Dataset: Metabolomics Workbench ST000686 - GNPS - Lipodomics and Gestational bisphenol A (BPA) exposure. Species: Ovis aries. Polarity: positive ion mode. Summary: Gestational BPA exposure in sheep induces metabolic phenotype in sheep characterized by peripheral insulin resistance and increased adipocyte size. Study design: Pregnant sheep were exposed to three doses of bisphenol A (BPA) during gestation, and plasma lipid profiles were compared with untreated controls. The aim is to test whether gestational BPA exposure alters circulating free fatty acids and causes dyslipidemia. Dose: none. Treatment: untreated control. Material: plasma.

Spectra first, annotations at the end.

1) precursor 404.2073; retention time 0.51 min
[387.179,100] [C22H27O6+ (loss of NH3)]
[121.064,41] [C8H9O+]
[105.070,38] [C8H9+]
[267.122,21] [C14H19O5+ (loss of C8H11NO)]
[404.205,15] [precursor]
[147.064,9] [C6H11O4+]
[129.054,7] [C6H9O3+]
[281.100,3]
[93.070,3]
[119.050,3]
[69.035,3]
[369.167,2]
[385.953,2]
[111.043,2]
[85.029,1]
[83.052,1]
2) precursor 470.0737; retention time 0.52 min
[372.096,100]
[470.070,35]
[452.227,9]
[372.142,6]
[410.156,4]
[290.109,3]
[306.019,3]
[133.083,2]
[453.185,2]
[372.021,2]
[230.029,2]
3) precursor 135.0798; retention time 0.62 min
[91.055,100] [C7H7+ (loss of C2H4O)]
[107.085,88] [C8H11+ (loss of CO)]
[135.080,79] [precursor]
[65.041,52]
[105.070,37] [C8H9+ (loss of CH2O)]
[77.041,16]
[79.054,11] [C6H7+ (loss of C3H4O)]
[63.027,4]
[51.026,3]
[108.088,3]
[67.064,2]
[119.060,2]
[119.074,2]
[50.018,1]
4) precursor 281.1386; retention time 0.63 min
[135.080,100] [C9H11O+ (loss of C6H10O4)]
[281.138,42] [precursor]
[107.086,40] [C8H11+ (loss of C7H10O5)]
[69.035,22]
[147.065,15] [C6H11O4+ (loss of C9H10O)]
[129.055,11] [C6H9O3+ (loss of C9H12O2)]
[91.055,9] [C7H7+ (loss of C8H14O5)]
[119.085,7] [C9H11+ (loss of C6H10O5)]
[57.036,7]
[85.029,7] [C4H5O2+ (loss of C11H16O3)]
[61.030,6]
[83.050,5] [C5H7O+ (loss of C10H14O4)]
[111.044,5] [C6H7O2+ (loss of C9H14O3)]
[105.070,4]
[91.040,3]
[133.065,2]
[55.057,2]
[81.034,2]
[73.030,2]
[151.028,1]
[99.044,1]
[150.025,1]
5) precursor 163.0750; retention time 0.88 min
[105.034,100] [C7H5O+ (loss of C3H6O)]
[163.074,78] [precursor]
[77.039,51] [C6H5+ (loss of C4H6O2)]
[53.040,7]
[51.025,6]
[95.049,1]
6) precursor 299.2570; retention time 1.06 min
[281.246,100] [C18H33O2+ (loss of H2O)]
[299.256,43] [precursor]
[263.236,21] [C18H31O+ (loss of 2 H2O)]
[130.937,19]
[187.000,15]
[245.226,12] [C18H29+ (loss of 3 H2O)]
[253.253,11] [C17H33O+ (loss of CH2O2)]
[243.064,10]
[95.086,10] [C7H11+]
[81.070,10] [C6H9+]
[57.072,9]
[147.117,8] [C11H15+ (loss of C7H20O3)]
[69.070,7] [C5H9+]
[175.148,7]
[97.101,7] [C7H13+]
[235.241,7] [C17H31+ (loss of CH2O2 + H2O)]
[123.117,7] [C9H15+ (loss of C9H20O3)]
[141.125,7]
[121.099,7]
[189.162,6]
[67.055,6] [C5H7+]
[253.193,6]
7) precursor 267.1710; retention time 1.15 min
[98.984,100] [H4O4P+ (loss of C12H24)]
[267.170,35] [precursor]
[155.046,30] [C4H12O4P+ (loss of C8H16)]
[211.107,21] [C8H20O4P+ (*OP(=O)(OCCCC)OCCCC)]
[80.975,5] [H2O3P+ (loss of C12H26O)]
[249.221,2]
[149.022,2]
[119.085,2]
[133.066,2]
[249.185,2]
[207.100,1]
8) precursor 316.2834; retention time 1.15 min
[281.247,100] [C18H33O2+ (loss of H2O + NH3)]
[299.258,70] [C18H35O3+ (loss of NH3)]
[263.237,21] [C18H31O+ (loss of 2 H2O + NH3)]
[316.285,15] [precursor]
[245.225,12] [C18H29+ (loss of H9NO3)]
[299.223,12]
[256.963,12]
[95.085,10] [C7H11+]
[137.132,9] [C10H17+ (loss of C8H21NO3)]
[212.239,9]
[235.241,8] [C17H31+ (loss of CH7NO3)]
[253.254,8] [C17H33O+ (loss of CH5NO2)]
[119.085,7] [C9H11+ (loss of C9H27NO3)]
[133.101,7] [C10H13+ (loss of C8H25NO3)]
[109.101,6] [C8H13+]
[123.114,6]
[282.252,6]
[139.147,5] [C10H19+ (loss of C8H19NO3)]
[71.087,5]
[97.101,5] [C7H13+]
[57.071,5]
[163.148,4] [C12H19+ (loss of C6H19NO3)]
9) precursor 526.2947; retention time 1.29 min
[526.294,100] [precursor]
[467.273,64]
[385.272,38]
[337.274,14] [C21H37O3+ (loss of C6H8NO4P)]
[508.282,8] [C27H43NO6P+ (loss of H2O)]
[104.108,7]
[327.200,5]
[343.278,5]
[423.245,5]
[161.018,4]
[227.199,4] [C14H27O2+]
[86.097,3]
[119.086,3] [C9H11+]
[423.188,3]
[509.402,2]
[100.111,2]
[486.886,2]
[181.024,2]
[354.276,1]
[509.373,1]
[177.087,1]
[483.251,1]
10) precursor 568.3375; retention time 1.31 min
[568.339,100] [precursor]
[184.073,34] [C5H15NO4P+]
[550.328,12] [C30H49NO6P+ (loss of H2O)]
[104.107,8] [C5H14NO+]
[509.253,2]
[124.999,2] [C2H6O4P+]
[86.097,1] [C5H12N+]
[566.510,1]
[258.110,1]
[491.257,1]
[166.062,1]
11) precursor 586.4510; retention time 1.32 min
[586.452,100] [precursor]
[415.253,17] [C18H39O10+ (loss of C11H25N)]
[569.423,10] [C29H61O10+ (loss of NH3)]
[133.085,7] [C6H13O3+]
[504.304,5]
[184.073,5]
[177.113,5] [C8H17O4+]
[527.222,4]
[89.060,3] [C4H9O2+]
[104.107,2]
[509.261,2]
[265.163,2] [C12H25O6+]
[423.194,2]
[526.354,2]
[327.203,1] [C14H31O8+]
[309.194,1]
[371.227,1] [C16H35O9+]
[367.186,1]
[283.173,1] [C12H27O7+]
[542.310,1]
[445.237,1]
[397.248,1]
12) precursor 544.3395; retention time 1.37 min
[544.338,100] [precursor]
[184.073,54] [C5H15NO4P+]
[526.328,21] [C28H49NO6P+ (loss of H2O)]
[104.108,13] [C5H14NO+]
[124.999,3] [C2H6O4P+]
[485.253,3]
[86.097,2] [C5H12N+]
[542.591,2]
[258.109,2]
[166.062,1]
[361.273,1]
[60.083,1]
[484.250,1]

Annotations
1 (404.2073): Likely formula C22H26O6 ([M+NH4]+, ion C22H30NO6+). Estimated probability 0.99.
Possible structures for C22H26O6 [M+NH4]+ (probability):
  Cc1ccc(C2OC3COC(c4ccc(C)cc4)OC3C(C(O)CO)O2)cc1 0.47
  Cc1cccc(C2OC3COC(c4cccc(C)c4)OC3C(C(O)CO)O2)c1 0.06
  Cc1ccccc1C1OC2COC(c3ccccc3C)OC2C(C(O)CO)O1 0.05
  Cc1ccc(C2OCC(C3OC(c4ccc(C)cc4)OC3C(O)CO)O2)cc1 0.04
  not listed 0.38
2 (470.0737): Unknown.
3 (135.0798): Likely formula C9H10O ([M+H]+, ion C9H11O+). Class: Benzene and substituted derivatives.
Possible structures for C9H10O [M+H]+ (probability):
  3,4-Dimethylbenzaldehyde, Cc1ccc(C=O)cc1C 0.10
  2,4-Dimethylbenzaldehyde, Cc1ccc(C=O)c(C)c1 0.10
  not listed 0.80
4 (281.1386): The ion is C15H21O5+. Estimated probability 1.00.
Possible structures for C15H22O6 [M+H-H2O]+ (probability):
  Cc1ccc(C2OC(CO)C(O)C(C(O)CO)O2)cc1C 0.18
  Cc1ccc(C2OCC(O)C(C(O)C(O)CO)O2)cc1C 0.08
  not listed 0.74
5 (163.0750): The ion is C10H11O2+. Possibly formed in the source.
6 (299.2570): The ion is C18H35O3+. Class: Fatty Acyls. Estimated probability 1.00.
7 (267.1710): Tributyl phosphate, CCCCOP(=O)(OCCCC)OCCCC; C12H27O4P, [M+H]+. No standard was run. Estimated probability 0.92.
Possible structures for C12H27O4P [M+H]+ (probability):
  Tributyl phosphate, CCCCOP(=O)(OCCCC)OCCCC 0.92
  not listed 0.08
8 (316.2834): The ion is C18H38NO3+. Class: Fatty Acyls.
9 (526.2947): Fragments are those of a lysophosphatidylethanolamine. Mass fits LPE 22:6, C27H44NO7P, as [M+H]+. Double-bond position and branching are not determined.
10 (568.3375): Level 3: LPC 22:6 | C30H50NO7P | [M+H]+. The chain is known only by its carbons and double bonds.
11 (586.4510): Likely formula C29H60O10 ([M+NH4]+, ion C29H64NO10+). Class: Organooxygen compounds. Estimated probability 0.90.
Possible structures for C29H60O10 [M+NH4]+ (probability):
  CCCCCCCCCCCOCCOCCOCCOCCOCCOCCOCCOCCOCCO 0.23
  CCCCCCCCCC(C)OCCOCCOCCOCCOCCOCCOCCOCCOCCO (in silico) 0.05
  not listed 0.72
12 (544.3395): Fragments are those of a lysophosphatidylcholine. Mass fits LPC 20:4, C28H50NO7P, as [M+H]+.
